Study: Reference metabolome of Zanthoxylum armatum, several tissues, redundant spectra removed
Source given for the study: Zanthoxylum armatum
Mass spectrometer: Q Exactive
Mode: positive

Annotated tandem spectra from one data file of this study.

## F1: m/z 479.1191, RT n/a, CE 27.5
61.029 7 C2H5O2+
85.029 7 C4H5O2+
91.040 4
97.029 4
285.039 3
301.035 3
302.042 46 C15H10O7+•
317.066 100 C16H13O7+ (loss of C6H10O5)
Assignment: The ion is C22H23O12+. Estimated probability 1.00.

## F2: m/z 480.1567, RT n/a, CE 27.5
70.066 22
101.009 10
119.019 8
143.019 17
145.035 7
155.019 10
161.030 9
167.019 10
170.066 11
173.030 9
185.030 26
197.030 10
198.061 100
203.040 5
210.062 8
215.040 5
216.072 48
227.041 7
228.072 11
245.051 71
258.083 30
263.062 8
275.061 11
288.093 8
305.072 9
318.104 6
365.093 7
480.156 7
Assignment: Not annotated.

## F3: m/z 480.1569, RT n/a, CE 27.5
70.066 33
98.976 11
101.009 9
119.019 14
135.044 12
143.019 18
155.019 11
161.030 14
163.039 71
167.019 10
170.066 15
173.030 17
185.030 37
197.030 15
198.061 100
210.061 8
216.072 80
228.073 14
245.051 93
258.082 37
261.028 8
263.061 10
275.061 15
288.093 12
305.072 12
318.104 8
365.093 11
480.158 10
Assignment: Unknown.

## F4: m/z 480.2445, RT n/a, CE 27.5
67.055 6 C5H7+
69.034 4 C4H5O+
69.071 5 C5H9+
79.055 9 C6H7+
81.071 9 C6H9+
83.086 4
85.029 7 C4H5O2+
91.055 7 C7H7+
93.071 14 C7H9+
95.086 17 C7H11+
97.029 5 C5H5O2+
97.065 7 C6H9O+
105.070 8 C8H9+
107.050 4 C7H7O+
107.086 13 C8H11+
119.086 7 C9H11+
121.065 4 C8H9O+
121.102 8 C9H13+
123.081 5 C8H11O+
125.060 5 C7H9O2+
135.117 20 C10H15+
145.101 14 C11H13+
147.117 9 C11H15+
163.112 33 C11H15O+
181.123 7 C11H17O2+
227.128 46 C12H19O4+
283.154 100 C15H23O5+ (loss of C6H15NO6)
409.186 4 C21H29O8+ (loss of H9NO3)
Assignment: Ion C21H38NO11+, likely [M+NH4]+ of C21H34O11; structure open. Estimated probability 0.97.

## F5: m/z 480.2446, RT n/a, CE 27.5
57.034 4 C3H5O+
67.055 7 C5H7+
69.034 5 C4H5O+
69.071 5 C5H9+
79.055 9 C6H7+
81.071 9 C6H9+
83.086 5 C6H11+
85.029 7 C4H5O2+
91.055 6 C7H7+
93.071 14 C7H9+
95.086 17 C7H11+
97.029 4 C5H5O2+
97.065 5 C6H9O+
105.071 8 C8H9+
107.086 11 C8H11+
117.070 4 C9H9+
119.086 8 C9H11+
121.029 5 C7H5O2+
121.102 9 C9H13+
125.060 5 C7H9O2+
135.117 18 C10H15+
145.101 14 C11H13+
147.117 7 C11H15+
163.112 33 C11H15O+
181.122 6 C11H17O2+
227.128 46 C12H19O4+
283.154 100 C15H23O5+ (loss of C6H15NO6)
318.069 5
Assignment: Ion C21H38NO11+, likely [M+NH4]+ of C21H34O11; structure open. Estimated probability 0.97.

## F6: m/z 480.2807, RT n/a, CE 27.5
55.055 4
58.066 7 C3H8N+
67.055 14 C5H7+
69.034 6 C4H5O+
69.071 4 C5H9+
70.066 27 C4H8N+
79.055 9 C6H7+
81.034 5 C5H5O+
81.071 18 C6H9+
85.029 9 C4H5O2+
88.076 19 C4H10NO+
91.055 5 C7H7+
93.071 19 C7H9+
95.086 12 C7H11+
106.087 11 C4H12NO2+
107.086 12 C8H11+
109.102 9 C8H13+
121.102 5 C9H13+
127.039 6 C6H7O3+
135.117 6 C10H15+
149.133 23 C11H17+
151.076 10 C9H11O2+
159.117 4 C12H15+
177.128 5 C12H17O+
264.196 8
282.207 15 C16H28NO3+ (loss of C6H14O7)
300.217 35 C16H30NO4+ (loss of C6H12O6)
318.228 100 C16H32NO5+ (loss of C6H10O5)
Assignment: Ion C22H42NO10+, likely [M+H]+ of C22H41NO10; structure open. Estimated probability 0.94.

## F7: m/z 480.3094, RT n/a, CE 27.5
55.055 16 C4H7+
57.034 4 C3H5O+
57.071 8 C4H9+
62.061 25 C2H8NO+
67.055 10 C5H7+
69.071 21 C5H9+
71.086 4
79.055 3
81.071 12 C6H9+
83.086 14 C6H11+
93.070 4
95.086 15 C7H11+
97.102 8 C7H13+
98.061 4
98.985 6 H4O4P+
105.070 3
107.086 3
109.102 6 C8H13+
121.101 5 C9H13+
155.011 8 C3H8O5P+
161.060 4 C10H9O2+
216.064 5 C5H15NO6P+
265.253 4
308.295 45 C20H38NO+ (loss of C3H9O6P)
339.290 100 C21H39O3+ (loss of C2H8NO4P)
419.256 3
462.299 6 C23H45NO6P+ (loss of H2O)
480.308 4 C23H47NO7P+ precursor
Assignment: LPE 18:1, C23H46NO7P, [M+H]+; lysophosphatidylethanolamine by its class-specific fragments.

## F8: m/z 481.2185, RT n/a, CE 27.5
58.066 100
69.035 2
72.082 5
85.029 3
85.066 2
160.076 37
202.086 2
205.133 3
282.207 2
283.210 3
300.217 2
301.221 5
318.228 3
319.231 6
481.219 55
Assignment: Unassigned.

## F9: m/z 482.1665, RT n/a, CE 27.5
58.066 2
69.034 5 C4H5O+
70.066 12 C4H8N+
72.082 2
78.035 8 C5H4N+
81.034 7 C5H5O+
85.029 5 C4H5O2+
91.055 14 C7H7+
97.029 3
106.029 35 C6H4NO+
107.050 3
109.029 6 C6H5O2+
116.071 20 C5H10NO2+
119.050 34 C8H7O+
122.037 4
124.040 67 C6H6NO2+
127.039 4
135.044 2
137.060 100 C8H9O2+
147.044 73 C9H7O2+
151.076 2
167.071 4
179.071 40 C10H11O3+
197.081 7 C10H13O4+
250.071 20 C12H12NO5+
268.082 34 C12H14NO6+
434.145 44 C21H24NO9+ (loss of CH4O2)
464.156 13 C22H26NO10+ (loss of H2O)
Assignment: The ion is C22H28NO11+. Estimated probability 1.00.

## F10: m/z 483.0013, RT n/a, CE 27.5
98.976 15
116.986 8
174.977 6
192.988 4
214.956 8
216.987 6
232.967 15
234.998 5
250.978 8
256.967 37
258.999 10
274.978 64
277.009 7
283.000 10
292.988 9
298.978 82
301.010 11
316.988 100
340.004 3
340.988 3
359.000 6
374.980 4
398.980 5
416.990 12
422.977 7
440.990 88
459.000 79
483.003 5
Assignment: No annotation.

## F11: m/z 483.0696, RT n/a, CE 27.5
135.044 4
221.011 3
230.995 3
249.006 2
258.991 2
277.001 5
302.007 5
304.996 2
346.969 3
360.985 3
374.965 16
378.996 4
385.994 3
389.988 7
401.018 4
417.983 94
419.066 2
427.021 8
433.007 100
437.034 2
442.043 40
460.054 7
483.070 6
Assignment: Not annotated.

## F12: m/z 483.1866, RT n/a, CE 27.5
53.039 3
55.019 3
57.034 3
69.071 14 C5H9+
70.066 3
79.055 16 C6H7+
81.070 4 C6H9+
97.065 44 C6H9O+
111.081 8 C7H11O+
129.091 5 C7H13O2+
133.028 3
135.044 4 C8H7O2+
145.029 5 C9H5O2+
159.044 5 C10H7O2+
161.023 7 C9H5O3+
163.039 36 C9H7O3+
173.024 71
177.055 10 C10H9O3+
185.060 4
187.039 3
191.034 9 C10H7O4+
213.091 5 C14H13O2+
215.070 78 C13H11O3+
233.081 3
241.086 46 C15H13O3+
259.097 77 C15H15O4+
273.112 100 C16H17O4+
291.124 8 C16H19O5+ (loss of C7H12O6)
Assignment: Ion C23H31O11+, likely [M+H]+ of C23H30O11; structure open. Estimated probability 0.75.
